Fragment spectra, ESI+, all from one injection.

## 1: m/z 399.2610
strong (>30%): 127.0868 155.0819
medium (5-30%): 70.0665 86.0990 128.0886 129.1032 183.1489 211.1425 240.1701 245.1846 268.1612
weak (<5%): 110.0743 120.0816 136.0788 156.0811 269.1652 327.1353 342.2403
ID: Likely formula C19H34N4O5 ([M+H]+, ion C19H35N4O5+). Likely class: Polypeptides. Estimated probability 0.94. Eluted at 224 s.
Assigned peaks: m/z 240.1701 C12H22N3O2+ (loss of C7H13NO3); m/z 183.1489 C10H19N2O+; m/z 156.0811 C11H10N+; m/z 155.0819 C7H11N2O2+; m/z 129.1032 C6H13N2O+; m/z 127.0868 C6H11N2O+; m/z 120.0816 C8H10N+

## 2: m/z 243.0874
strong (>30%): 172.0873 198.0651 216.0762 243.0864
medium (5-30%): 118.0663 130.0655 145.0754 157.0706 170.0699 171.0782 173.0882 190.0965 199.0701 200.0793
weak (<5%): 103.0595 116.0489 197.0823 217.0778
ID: Level 2: lumichrome | C12H10N4O2 | [M+H]+ | c1(C)cc2nc3c(=O)[nH]c(=O)[nH]c3nc2cc1C A positional isomer or stereoisomer could give the same spectrum. Class: Organoheterocyclic compounds / Pteridines and derivatives. Eluted at 240 s.
Assigned peaks: m/z 243.0864 C12H11N4O2+ precursor; m/z 216.0762 C11H10N3O2+ (loss of HCN); m/z 197.0823 C11H9N4+ (loss of CH2O2); m/z 172.0873 C10H10N3+ (loss of C2HNO2); m/z 145.0754 C9H9N2+ (loss of C3H2N2O2); m/z 130.0655 C9H8N+ (loss of C3H3N3O2)

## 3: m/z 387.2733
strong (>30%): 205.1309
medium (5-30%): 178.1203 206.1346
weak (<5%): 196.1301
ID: The ion is C20H36N4NaO2+. Estimated probability 0.98. Eluted at 247 s.
Assigned peaks: m/z 205.1309 C10H18N2NaO+ (loss of C10H18N2O); m/z 178.1203 C9H17NNaO+

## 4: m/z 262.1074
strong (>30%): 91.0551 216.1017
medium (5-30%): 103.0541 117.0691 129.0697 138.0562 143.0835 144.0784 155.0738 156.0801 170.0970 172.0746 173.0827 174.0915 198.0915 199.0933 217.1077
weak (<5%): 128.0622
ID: Likely formula C14H15NO4 ([M+H]+, ion C14H16NO4+). Estimated probability 0.91. Eluted at 256 s.
Assigned peaks: m/z 216.1017 C13H14NO2+ (loss of CH2O2); m/z 198.0915 C13H12NO+ (loss of CH2O2 + H2O); m/z 174.0915 C11H12NO+ (loss of C3H4O3); m/z 170.0970 C12H12N+ (loss of C2H4O4); m/z 156.0801 C11H10N+ (loss of C3H6O4); m/z 129.0697 C10H9+ (loss of C4H7NO4); m/z 117.0691 C9H9+ (loss of C5H7NO4); m/z 103.0541 C8H7+ (loss of C6H9NO4); m/z 91.0551 C7H7+ (loss of C7H9NO4)

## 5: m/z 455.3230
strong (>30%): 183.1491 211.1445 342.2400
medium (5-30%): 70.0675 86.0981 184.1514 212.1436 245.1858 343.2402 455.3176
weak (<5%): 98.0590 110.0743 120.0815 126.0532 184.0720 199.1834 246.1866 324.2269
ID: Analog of diprotin A (CCC(C)C(N)C(=O)N1CCCC1C(=O)NC(C(=O)O)C(C)CC); mass difference +113.0841, +C6H11NO. (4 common, 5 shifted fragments) Formula C23H42N4O5, [M+H]+. The link is tentative. Eluted at 258 s.
Assigned peaks: m/z 342.2400 C17H32N3O4+ (loss of C6H11NO); m/z 245.1858 C12H25N2O3+; m/z 211.1445 C11H19N2O2+; m/z 183.1491 C10H19N2O+

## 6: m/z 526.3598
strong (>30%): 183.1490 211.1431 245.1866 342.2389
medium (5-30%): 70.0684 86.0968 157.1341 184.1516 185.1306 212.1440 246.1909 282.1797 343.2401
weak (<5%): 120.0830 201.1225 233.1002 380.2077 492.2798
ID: Likely formula C26H47N5O6 ([M+H]+, ion C26H48N5O6+). Estimated probability 0.99. Eluted at 265 s.
Assigned peaks: m/z 342.2389 C17H32N3O4+ (loss of C9H16N2O2); m/z 245.1866 C12H25N2O3+; m/z 211.1431 C9H17N5O+•; m/z 183.1490 C10H19N2O+; m/z 157.1341 C8H17N2O+; m/z 86.0968 C5H12N+

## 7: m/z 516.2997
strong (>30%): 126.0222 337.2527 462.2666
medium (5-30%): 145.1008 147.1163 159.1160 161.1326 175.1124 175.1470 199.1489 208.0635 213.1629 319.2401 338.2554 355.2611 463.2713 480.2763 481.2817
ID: Likely formula C26H45NO7S ([M+H]+, ion C26H46NO7S+). Likely class: Steroids and steroid derivatives. Estimated probability 0.98. Eluted at 274 s.
Structure candidates for C26H45NO7S [M+H]+, most likely first: taurohyocholic acid, CC(CCC(=O)NCCS(=O)(=O)O)C1CCC2C3C(O)C(O)C4CC(O)CCC4(C)C3CCC12C (0.30); CC(CCC(=O)NCCS(=O)(=O)O)C1CCC2C3(O)CCC4CC(O)CCC4(C)C3CC(O)C12C (0.05); CC(CCC(=O)NCCS(=O)(=O)O)C1CCC2C3CC(O)C4CC(O)CCC4(C)C3CC(O)C12C (0.03); something else (0.62)
Assigned peaks: m/z 462.2666 C26H40NO4S+ (loss of 3 H2O); m/z 337.2527 C24H33O+ (loss of C2H13NO6S); m/z 208.0635 C7H14NO4S+; m/z 199.1489 C15H19+; m/z 175.1124 C12H15O+; m/z 161.1326 C12H17+; m/z 147.1163 C11H15+; m/z 145.1008 C11H13+; m/z 126.0222 C2H8NO3S+

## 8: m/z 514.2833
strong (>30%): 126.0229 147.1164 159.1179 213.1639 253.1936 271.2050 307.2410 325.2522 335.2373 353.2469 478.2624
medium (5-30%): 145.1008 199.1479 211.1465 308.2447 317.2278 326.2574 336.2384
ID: Likely formula C26H43NO7S ([M+H]+, ion C26H44NO7S+). Likely class: Steroids and steroid derivatives. Estimated probability 0.94. Eluted at 276 s.
Structure candidates for C26H43NO7S [M+H]+, most likely first: CC(=CCC(=O)NCCS(=O)(=O)O)C1CCC2C3C(O)C(O)C4CC(O)CCC4(C)C3CCC12C (in silico) (0.20); CC(C=CC(=O)NCCS(=O)(=O)O)C1CCC2C3C(O)CC4CC(O)CCC4(C)C3CC(O)C12C (in silico) (0.03); something else (0.77)
Assigned peaks: m/z 478.2624 C26H40NO5S+ (loss of 2 H2O); m/z 353.2469 C24H33O2+ (loss of C2H11NO5S); m/z 335.2373 C24H31O+ (loss of C2H13NO6S); m/z 325.2522 C23H33O+ (loss of C3H11NO6S); m/z 317.2278 C24H29+ (loss of C2H15NO7S); m/z 271.2050 C19H27O+; m/z 213.1639 C16H21+; m/z 199.1479 C15H19+; m/z 159.1179 C12H15+; m/z 147.1164 C11H15+; m/z 145.1008 C11H13+; m/z 126.0229 C2H8NO3S+

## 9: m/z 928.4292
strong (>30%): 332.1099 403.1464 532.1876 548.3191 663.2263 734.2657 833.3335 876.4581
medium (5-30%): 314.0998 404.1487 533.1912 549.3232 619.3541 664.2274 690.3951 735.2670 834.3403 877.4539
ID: Unassigned. Eluted at 278 s.

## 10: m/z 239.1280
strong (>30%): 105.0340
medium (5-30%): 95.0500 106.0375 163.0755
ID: Likely formula C13H18O4 ([M+H]+, ion C13H19O4+). Likely class: Benzene and substituted derivatives. Estimated probability 1.00. Eluted at 303 s.
Structure candidates for C13H18O4 [M+H]+, most likely first: 1-(2-hydroxypropoxy)propan-2-yl benzoate, CC(O)COCC(C)OC(=O)c1ccccc1 (0.12); 3-(3-hydroxypropoxy)propyl benzoate, O=C(OCCCOCCCO)c1ccccc1 (0.09); 2-(2-hydroxypropoxy)propyl benzoate, CC(O)COC(C)COC(=O)c1ccccc1 (0.08); 1-(1-hydroxypropan-2-yloxy)propan-2-yl benzoate, CC(CO)OCC(C)OC(=O)c1ccccc1 (0.05); 2-(1-hydroxypropan-2-yloxy)propyl benzoate, CC(CO)OC(C)COC(=O)c1ccccc1 (0.04); something else (0.62)
Assigned peaks: m/z 163.0755 C10H11O2+ (loss of C3H8O2); m/z 105.0340 C7H5O+ (loss of C6H14O3); m/z 95.0500 C6H7O+ (loss of C7H12O3)

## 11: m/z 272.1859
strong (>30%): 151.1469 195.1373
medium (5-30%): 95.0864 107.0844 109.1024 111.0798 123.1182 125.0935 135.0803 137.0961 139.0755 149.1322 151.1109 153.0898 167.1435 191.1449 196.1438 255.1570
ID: Likely formula C14H22O4 ([M+NH4]+, ion C14H26NO4+). Estimated probability 0.95. Eluted at 332 s.
Structure candidates for C14H22O4 [M+NH4]+, most likely first: CCC1(C(C)C)OC(=O)C(=C(C)OC(C)=O)C1C (0.16); CC(C)(C)CC(C)(C)C1=CC(=O)OC1CC(=O)O (0.06); CCC1(CC)OC(=O)C(=C(C)OC(C)=O)C1(C)C (0.05); something else (0.73)
Assigned peaks: m/z 195.1373 C12H19O2+ (loss of C2H7NO2); m/z 167.1435 C11H19O+ (loss of C3H7NO3); m/z 149.1322 C11H17+ (loss of C3H9NO4); m/z 139.0755 C8H11O2+ (loss of C6H15NO2); m/z 137.0961 C9H13O+ (loss of C5H13NO3); m/z 135.0803 C9H11O+ (loss of C5H15NO3); m/z 111.0798 C7H11O+ (loss of C7H15NO3); m/z 95.0864 C7H11+ (loss of C7H15NO4)

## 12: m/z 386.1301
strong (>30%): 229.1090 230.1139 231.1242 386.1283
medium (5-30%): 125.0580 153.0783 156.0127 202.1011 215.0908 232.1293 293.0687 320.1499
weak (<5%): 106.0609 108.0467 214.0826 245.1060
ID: Likely formula C18H19N5O3S ([M+H]+, ion C18H20N5O3S+). Likely class: Benzene and substituted derivatives. Estimated probability 0.98. Eluted at 352 s.
Structure candidates for C18H19N5O3S [M+H]+, most likely first: Nc1ccc(S(=O)(=O)Nc2nc3ccccc3nc2N2CCOCC2)cc1 (0.11); something else (0.89)
Assigned peaks: m/z 386.1283 C18H20N5O3S+ precursor; m/z 320.1499 C18H18N5O+ (loss of H2O2S); m/z 231.1242 C12H15N4O+ (loss of C6H5NO2S); m/z 229.1090 C12H13N4O+ (loss of C6H7NO2S)

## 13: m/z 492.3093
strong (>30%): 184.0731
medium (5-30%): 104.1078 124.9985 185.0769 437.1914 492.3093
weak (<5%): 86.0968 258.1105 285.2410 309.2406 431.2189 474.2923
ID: [M+H]+ of LPC 16:2, C24H46NO7P (rule-based lipid annotation). The chain is known only by its carbons and double bonds. Eluted at 378 s.
Assigned peaks: m/z 492.3093 C24H47NO7P+ precursor; m/z 184.0731 C5H15NO4P+; m/z 104.1078 C5H14NO+; m/z 86.0968 C5H12N+

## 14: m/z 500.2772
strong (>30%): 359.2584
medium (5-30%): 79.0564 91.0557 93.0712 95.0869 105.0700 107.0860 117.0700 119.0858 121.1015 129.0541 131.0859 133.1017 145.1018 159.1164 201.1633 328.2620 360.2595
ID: lysophosphatidylethanolamine; LPE 20:5; C25H42NO7P; [M+H]+. The chain is known only by its carbons and double bonds. Eluted at 386 s.
Assigned peaks: m/z 359.2584 C23H35O3+ (loss of C2H8NO4P); m/z 201.1633 C15H21+; m/z 159.1164 C12H15+; m/z 145.1018 C11H13+; m/z 133.1017 C10H13+; m/z 131.0859 C10H11+; m/z 129.0541 C6H9O3+; m/z 121.1015 C9H13+; m/z 119.0858 C9H11+; m/z 117.0700 C9H9+; m/z 107.0860 C8H11+; m/z 105.0700 C8H9+

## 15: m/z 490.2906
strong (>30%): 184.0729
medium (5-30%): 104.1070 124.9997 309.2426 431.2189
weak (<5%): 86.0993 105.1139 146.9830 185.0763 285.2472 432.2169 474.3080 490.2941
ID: The ion is C22H46NNaO7P+. Likely class: Glycerophospholipids. This ion alone may not settle the call. Estimated probability 0.98. Eluted at 386 s.
Assigned peaks: m/z 490.2941 C22H46NNaO7P+ precursor; m/z 431.2189 C19H37NaO7P+ (loss of C3H9N); m/z 309.2426 C19H33O3+ (loss of C3H13NNaO4P); m/z 104.1070 C5H14NO+

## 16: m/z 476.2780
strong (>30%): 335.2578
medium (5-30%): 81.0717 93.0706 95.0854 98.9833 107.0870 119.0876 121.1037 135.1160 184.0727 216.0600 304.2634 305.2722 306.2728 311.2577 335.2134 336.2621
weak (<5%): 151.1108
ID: The ion is C23H43NO7P+. Likely class: Glycerophospholipids. Estimated probability 1.00. Eluted at 389 s.
Assigned peaks: m/z 335.2578 C21H35O3+ (loss of C2H8NO4P); m/z 311.2577 C19H35O3+ (loss of C4H8NO4P); m/z 304.2634 C20H34NO+ (loss of C3H9O6P); m/z 184.0727 C5H15NO4P+; m/z 95.0854 C7H11+; m/z 93.0706 C7H9+

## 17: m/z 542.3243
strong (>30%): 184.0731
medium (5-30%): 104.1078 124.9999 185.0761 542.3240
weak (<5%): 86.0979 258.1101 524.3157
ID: Lipid: LPC 20:5 (C28H48NO7P, [M+H]+). Double-bond position and branching are not determined. Eluted at 392 s.
Assigned peaks: m/z 542.3240 C28H49NO7P+ precursor; m/z 184.0731 C5H15NO4P+; m/z 124.9999 C2H6O4P+; m/z 104.1078 C5H14NO+

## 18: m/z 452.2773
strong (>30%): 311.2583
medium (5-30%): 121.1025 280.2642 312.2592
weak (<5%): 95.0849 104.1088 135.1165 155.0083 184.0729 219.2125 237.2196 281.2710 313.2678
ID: Level 3: LPE 16:1 | C21H42NO7P | [M+H]+. The chain is known only by its carbons and double bonds. Eluted at 394 s.
Assigned peaks: m/z 311.2583 C19H35O3+ (loss of C2H8NO4P); m/z 280.2642 C18H34NO+ (loss of C3H9O6P)

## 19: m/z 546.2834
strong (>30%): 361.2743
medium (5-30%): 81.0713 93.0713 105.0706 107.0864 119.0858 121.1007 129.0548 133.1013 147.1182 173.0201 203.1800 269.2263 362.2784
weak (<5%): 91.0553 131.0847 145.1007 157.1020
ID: The ion is C26H45NO9P+. Likely class: Glycerophospholipids. Estimated probability 0.99. Eluted at 395 s.
Assigned peaks: m/z 361.2743 C23H37O3+ (loss of C3H8NO6P); m/z 269.2263 C20H29+; m/z 203.1800 C15H23+; m/z 157.1020 C12H13+; m/z 145.1007 C11H13+; m/z 133.1013 C10H13+; m/z 131.0847 C10H11+; m/z 129.0548 C6H9O3+; m/z 121.1007 C9H13+; m/z 119.0858 C9H11+; m/z 107.0864 C8H11+; m/z 105.0706 C8H9+; m/z 91.0553 C7H7+

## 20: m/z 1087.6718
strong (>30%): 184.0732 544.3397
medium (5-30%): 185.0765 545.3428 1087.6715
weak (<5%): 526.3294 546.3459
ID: The ion is C56H101N2O14P2+. Likely class: Glycerophospholipids. Estimated probability 0.95. Eluted at 405 s.
Assigned peaks: m/z 1087.6715 C56H101N2O14P2+ precursor; m/z 184.0732 C5H15NO4P+

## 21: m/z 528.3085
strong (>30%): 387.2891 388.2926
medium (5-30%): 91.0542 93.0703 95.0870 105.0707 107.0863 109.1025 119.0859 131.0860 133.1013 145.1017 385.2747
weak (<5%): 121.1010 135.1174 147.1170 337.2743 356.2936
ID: Fragments are those of a lysophosphatidylethanolamine. Mass fits LPE 22:5, C27H46NO7P, as [M+H]+. The chain is known only by its carbons and double bonds. Eluted at 413 s.
Assigned peaks: m/z 387.2891 C25H39O3+ (loss of C2H8NO4P); m/z 385.2747 C25H37O3+ (loss of C2H10NO4P); m/z 147.1170 C11H15+; m/z 145.1017 C11H13+; m/z 135.1174 C10H15+; m/z 133.1013 C10H13+; m/z 131.0860 C10H11+; m/z 119.0859 C9H11+; m/z 107.0863 C8H11+; m/z 105.0707 C8H9+; m/z 93.0703 C7H9+; m/z 91.0542 C7H7+

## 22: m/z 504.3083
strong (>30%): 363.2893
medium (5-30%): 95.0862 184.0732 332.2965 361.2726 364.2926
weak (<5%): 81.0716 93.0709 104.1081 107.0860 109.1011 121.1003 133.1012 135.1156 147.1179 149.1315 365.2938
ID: The ion is C25H47NO7P+. Likely class: Glycerophospholipids. Estimated probability 1.00. Eluted at 415 s.
Assigned peaks: m/z 363.2893 C23H39O3+ (loss of C2H8NO4P); m/z 332.2965 C22H38NO+ (loss of C3H9O6P); m/z 184.0732 C5H15NO4P+; m/z 109.1011 C8H13+; m/z 95.0862 C7H11+

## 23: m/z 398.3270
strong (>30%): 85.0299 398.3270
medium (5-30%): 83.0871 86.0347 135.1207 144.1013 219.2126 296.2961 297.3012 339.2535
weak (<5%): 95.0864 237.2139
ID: Level 3: CAR 16:1 | C23H43NO4 | [M+H]+. Eluted at 419 s.
Assigned peaks: m/z 398.3270 C23H44NO4+ precursor; m/z 339.2535 C20H35O4+ (loss of C3H9N); m/z 296.2961 C19H38NO+ (loss of C4H6O3); m/z 144.1013 C7H14NO2+; m/z 95.0864 C7H11+

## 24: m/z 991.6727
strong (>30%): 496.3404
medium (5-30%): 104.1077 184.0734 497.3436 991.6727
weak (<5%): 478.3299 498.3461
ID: The ion is C48H101N2O14P2+. Likely class: Glycerophospholipids. Estimated probability 0.98. Eluted at 421 s.
Assigned peaks: m/z 991.6727 C48H101N2O14P2+ precursor; m/z 496.3404 C24H51NO7P+; m/z 184.0734 C5H15NO4P+; m/z 104.1077 C5H14NO+

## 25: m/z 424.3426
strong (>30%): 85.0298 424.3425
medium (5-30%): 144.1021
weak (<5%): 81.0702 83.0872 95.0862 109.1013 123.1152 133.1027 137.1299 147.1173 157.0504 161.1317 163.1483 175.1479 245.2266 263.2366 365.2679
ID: CAR 18:2, C25H45NO4, [M+H]+; acylcarnitine by its class-specific fragments. The chain is known only by its carbons and double bonds. Eluted at 431 s.
Assigned peaks: m/z 424.3425 C25H46NO4+ precursor; m/z 365.2679 C22H37O4+ (loss of C3H9N); m/z 263.2366 C18H31O+ (loss of C7H15NO3); m/z 245.2266 C18H29+ (loss of C7H17NO4); m/z 175.1479 C13H19+; m/z 157.0504 C7H9O4+; m/z 144.1021 C7H14NO2+; m/z 109.1013 C8H13+; m/z 95.0862 C7H11+; m/z 81.0702 C6H9+

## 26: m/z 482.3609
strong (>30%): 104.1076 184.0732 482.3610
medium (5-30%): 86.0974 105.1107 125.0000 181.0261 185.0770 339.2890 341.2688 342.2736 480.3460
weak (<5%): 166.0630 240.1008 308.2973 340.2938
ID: Level 3: C24H52NO6P | [M+H]+ | LPC O-16:0 or isomer. Compound class: ether lysophosphatidylcholine. Eluted at 431 s.
Assigned peaks: m/z 482.3610 C24H53NO6P+ precursor; m/z 184.0732 C5H15NO4P+; m/z 166.0630 C5H13NO3P+; m/z 125.0000 C2H6O4P+; m/z 104.1076 C5H14NO+; m/z 86.0974 C5H12N+

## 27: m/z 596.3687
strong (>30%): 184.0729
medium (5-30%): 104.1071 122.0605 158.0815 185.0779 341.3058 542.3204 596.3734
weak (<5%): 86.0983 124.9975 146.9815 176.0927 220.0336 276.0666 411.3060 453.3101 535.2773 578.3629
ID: Lipid LPC 24:6 (C32H54NO7P, [M+H]+); chains and positions are not fixed. Estimated probability 0.96. Eluted at 434 s.
Assigned peaks: m/z 596.3734 C32H55NO7P+ precursor; m/z 578.3629 C32H53NO6P+ (loss of H2O); m/z 341.3058 C21H41O3+; m/z 184.0729 C5H15NO4P+; m/z 158.0815 C7H12NO3+; m/z 122.0605 C7H8NO+; m/z 104.1071 C5H14NO+

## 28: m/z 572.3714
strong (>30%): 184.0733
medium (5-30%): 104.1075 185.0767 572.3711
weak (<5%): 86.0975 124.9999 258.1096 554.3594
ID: lysophosphatidylcholine; LPC 22:4; C30H54NO7P; [M+H]+. The chain is known only by its carbons and double bonds. Eluted at 437 s.
Assigned peaks: m/z 572.3711 C30H55NO7P+ precursor; m/z 554.3594 C30H53NO6P+ (loss of H2O); m/z 184.0733 C5H15NO4P+; m/z 124.9999 C2H6O4P+; m/z 104.1075 C5H14NO+

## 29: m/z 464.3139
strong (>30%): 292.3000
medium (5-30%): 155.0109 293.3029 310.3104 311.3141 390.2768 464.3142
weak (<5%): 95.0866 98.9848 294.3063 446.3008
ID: Likely formula C23H46NO6P ([M+H]+, ion C23H47NO6P+). Likely class: Glycerophospholipids. Estimated probability 0.99. Eluted at 439 s.
Structure candidates for C23H46NO6P [M+H]+, most likely first: CCCCCC=CCC=CCCCCCCCCNCCOP(=O)(O)OCC(O)CO (in silico) (0.14); something else (0.86)
Assigned peaks: m/z 464.3142 C23H47NO6P+ precursor; m/z 390.2768 C20H41NO4P+ (loss of C3H6O2); m/z 310.3104 C20H40NO+ (loss of C3H7O5P); m/z 292.3000 C20H38N+ (loss of C3H9O6P); m/z 155.0109 C3H8O5P+

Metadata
Source given for the study: food metagenome
Acquired on: maXis
Sample: food type: Mouse; material: adult mouse; meat; setting: food; extract: ethanol; method: C18 RP-UHPLC, positive mode, Bruker maXis Impact
Title: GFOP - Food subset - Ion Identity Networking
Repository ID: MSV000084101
